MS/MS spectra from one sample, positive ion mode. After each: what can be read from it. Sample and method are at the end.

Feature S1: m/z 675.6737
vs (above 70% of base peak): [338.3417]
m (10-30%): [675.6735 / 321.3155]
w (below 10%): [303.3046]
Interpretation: Composition C44H87N2O2+; not identified further. Likely class: Fatty Acyls. Estimated probability 0.98. It comes off at 4.6 min.

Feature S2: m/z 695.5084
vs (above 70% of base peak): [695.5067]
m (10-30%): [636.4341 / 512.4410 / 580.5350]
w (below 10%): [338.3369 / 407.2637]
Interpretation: Lipid SM 32:2;O2 (C37H73N2O6P, [M+Na]+); chains and positions are not fixed. Estimated probability 0.95. It comes off at 4.6 min.

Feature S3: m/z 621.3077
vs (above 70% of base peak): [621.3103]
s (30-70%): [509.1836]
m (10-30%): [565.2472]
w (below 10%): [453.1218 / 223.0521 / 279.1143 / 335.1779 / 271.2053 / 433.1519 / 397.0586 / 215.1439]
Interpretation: Likely formula C33H50O7P2 ([M+H]+, ion C33H51O7P2+). Likely class: Benzene and substituted derivatives. Estimated probability 0.94. It comes off at 4.9 min.
Ranked candidates for C33H50O7P2 [M+H]+: CC(C)(C)c1ccc(OP2OCC3(CO2)COP(=O)(Oc2ccc(C(C)(C)C)cc2C(C)(C)C)OC3)c(C(C)(C)C)c1 0.30; CC(C)(C)c1ccc(OP2(=O)OCC3(CO2)COP(=O)(c2ccc(C(C)(C)C)cc2C(C)(C)C)OC3)c(C(C)(C)C)c1 (in silico) 0.04; not listed 0.66

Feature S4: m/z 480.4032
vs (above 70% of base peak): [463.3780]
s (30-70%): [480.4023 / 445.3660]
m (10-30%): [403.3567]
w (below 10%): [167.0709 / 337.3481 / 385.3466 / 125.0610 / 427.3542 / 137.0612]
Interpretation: Composition C29H54NO4+; not identified further. Estimated probability 0.99. It comes off at 5.0 min.

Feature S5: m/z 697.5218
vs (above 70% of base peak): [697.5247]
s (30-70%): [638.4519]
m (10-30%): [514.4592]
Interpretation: Lipid SM 32:1;O2 (C37H75N2O6P, [M+Na]+); chains and positions are not fixed. Estimated probability 0.97. It comes off at 5.2 min.

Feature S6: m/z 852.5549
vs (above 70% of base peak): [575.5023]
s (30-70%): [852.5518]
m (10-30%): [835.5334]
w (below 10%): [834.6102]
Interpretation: Lipid: PI 34:2 (C43H79O13P, [M+NH4]+). It comes off at 5.4 min.

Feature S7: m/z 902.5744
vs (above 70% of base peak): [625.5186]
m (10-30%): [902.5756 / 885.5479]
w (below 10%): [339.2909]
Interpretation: Likely formula C47H81O13P ([M+NH4]+, ion C47H85NO13P+). Estimated probability 1.00. It comes off at 5.4 min.

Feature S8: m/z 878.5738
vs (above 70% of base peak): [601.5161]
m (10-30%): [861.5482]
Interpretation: PI 36:3, C45H81O13P, [M+NH4]+; phosphatidylinositol by its class-specific fragments. It comes off at 5.6 min.

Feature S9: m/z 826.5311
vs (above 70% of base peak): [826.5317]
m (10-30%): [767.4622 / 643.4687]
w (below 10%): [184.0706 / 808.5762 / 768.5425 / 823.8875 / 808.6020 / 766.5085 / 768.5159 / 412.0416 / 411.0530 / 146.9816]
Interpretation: No confident match or formula. It comes off at 5.6 min.

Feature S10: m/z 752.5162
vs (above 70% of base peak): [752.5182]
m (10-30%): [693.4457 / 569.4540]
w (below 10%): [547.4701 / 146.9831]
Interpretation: Likely formula C40H76NO8P ([M+Na]+, ion C40H76NNaO8P+). Likely class: Glycerophospholipids. Estimated probability 0.98. It comes off at 5.7 min.

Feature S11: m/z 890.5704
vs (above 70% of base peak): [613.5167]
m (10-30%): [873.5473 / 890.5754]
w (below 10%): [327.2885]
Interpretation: [M+NH4]+ of PI 37:4, C46H81O13P (rule-based lipid annotation). It comes off at 5.7 min.

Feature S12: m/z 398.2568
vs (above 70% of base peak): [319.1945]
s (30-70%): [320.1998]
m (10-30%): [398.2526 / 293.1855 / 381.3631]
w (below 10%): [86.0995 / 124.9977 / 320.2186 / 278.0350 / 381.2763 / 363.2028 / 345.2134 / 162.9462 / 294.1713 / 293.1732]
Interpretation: Unknown. It comes off at 5.8 min.

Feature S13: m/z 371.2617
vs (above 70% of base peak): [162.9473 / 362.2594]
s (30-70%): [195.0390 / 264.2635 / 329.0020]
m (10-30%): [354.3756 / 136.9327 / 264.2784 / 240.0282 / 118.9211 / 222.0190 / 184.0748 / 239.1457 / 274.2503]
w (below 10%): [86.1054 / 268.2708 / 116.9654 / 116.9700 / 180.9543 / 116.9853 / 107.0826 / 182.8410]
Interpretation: No confident match or formula. It comes off at 5.9 min.

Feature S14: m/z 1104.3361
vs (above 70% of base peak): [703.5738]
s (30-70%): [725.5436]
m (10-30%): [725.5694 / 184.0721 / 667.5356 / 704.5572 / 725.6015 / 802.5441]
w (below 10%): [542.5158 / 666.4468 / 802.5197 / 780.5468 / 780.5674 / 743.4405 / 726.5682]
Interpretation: No confident match or formula. It comes off at 5.9 min.

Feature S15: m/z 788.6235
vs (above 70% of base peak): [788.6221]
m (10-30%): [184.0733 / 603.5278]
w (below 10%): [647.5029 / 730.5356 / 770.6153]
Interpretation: Not annotated. It comes off at 6.0 min.

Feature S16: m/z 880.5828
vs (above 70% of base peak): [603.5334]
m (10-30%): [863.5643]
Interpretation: Likely formula C45H83O13P ([M+NH4]+, ion C45H87NO13P+). Likely class: Glycerophospholipids. Estimated probability 1.00. It comes off at 6.0 min.

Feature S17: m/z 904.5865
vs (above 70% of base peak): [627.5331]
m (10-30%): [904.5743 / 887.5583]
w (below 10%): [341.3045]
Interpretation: Likely formula C47H83O13P ([M+NH4]+, ion C47H87NO13P+). Likely class: Glycerophospholipids. Estimated probability 0.99. It comes off at 6.0 min.

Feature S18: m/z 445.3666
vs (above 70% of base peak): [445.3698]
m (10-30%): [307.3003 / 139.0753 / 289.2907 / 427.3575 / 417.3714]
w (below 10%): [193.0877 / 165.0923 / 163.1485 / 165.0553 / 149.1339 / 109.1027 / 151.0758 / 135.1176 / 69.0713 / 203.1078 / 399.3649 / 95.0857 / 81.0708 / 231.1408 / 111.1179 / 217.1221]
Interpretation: Composition C29H49O3+; not identified further. Estimated probability 0.98. It comes off at 6.0 min.

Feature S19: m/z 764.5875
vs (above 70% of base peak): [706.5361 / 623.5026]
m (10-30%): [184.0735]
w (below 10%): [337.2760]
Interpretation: Not annotated. It comes off at 6.0 min.

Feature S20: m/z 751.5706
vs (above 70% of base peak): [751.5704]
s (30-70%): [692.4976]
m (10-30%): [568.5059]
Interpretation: Lipid SM 36:2;O2 (C41H81N2O6P, [M+Na]+); chains and positions are not fixed. Estimated probability 0.97. It comes off at 6.1 min.

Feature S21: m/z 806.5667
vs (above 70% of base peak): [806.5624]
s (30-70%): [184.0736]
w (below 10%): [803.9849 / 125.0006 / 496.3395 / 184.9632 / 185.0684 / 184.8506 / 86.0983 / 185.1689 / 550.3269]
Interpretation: Fragments are those of a phosphatidylcholine. Mass fits PC 38:6, C46H80NO8P, as [M+H]+. It comes off at 6.2 min.

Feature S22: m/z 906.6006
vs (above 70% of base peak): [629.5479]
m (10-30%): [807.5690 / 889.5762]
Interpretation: PI 38:3, C47H85O13P, [M+NH4]+; phosphatidylinositol by its class-specific fragments. Only the total of carbons and double bonds is known. It comes off at 6.2 min.

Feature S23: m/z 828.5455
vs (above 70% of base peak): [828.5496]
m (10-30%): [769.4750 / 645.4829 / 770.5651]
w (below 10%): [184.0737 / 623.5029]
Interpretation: Likely formula C46H80NO8P ([M+Na]+, ion C46H80NNaO8P+). Likely class: Glycerophospholipids. Estimated probability 0.92. It comes off at 6.2 min.

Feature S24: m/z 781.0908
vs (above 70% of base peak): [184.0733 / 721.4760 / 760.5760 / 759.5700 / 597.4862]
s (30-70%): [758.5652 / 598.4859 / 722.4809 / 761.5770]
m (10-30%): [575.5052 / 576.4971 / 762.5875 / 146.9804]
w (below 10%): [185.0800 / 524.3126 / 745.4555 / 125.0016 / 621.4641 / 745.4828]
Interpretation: No confident match or formula. It comes off at 6.3 min.

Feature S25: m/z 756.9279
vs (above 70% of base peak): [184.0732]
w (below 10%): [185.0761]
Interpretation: Not annotated. It comes off at 6.3 min.

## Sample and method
Organism or sample type: Homo sapiens
Study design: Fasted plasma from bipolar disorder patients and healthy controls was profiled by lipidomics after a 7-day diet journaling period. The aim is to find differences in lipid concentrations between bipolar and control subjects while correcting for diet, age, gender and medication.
Material: fasted plasma
Method: positive mode QTOF
Clinical group: bipolar disorder (type I)
Study: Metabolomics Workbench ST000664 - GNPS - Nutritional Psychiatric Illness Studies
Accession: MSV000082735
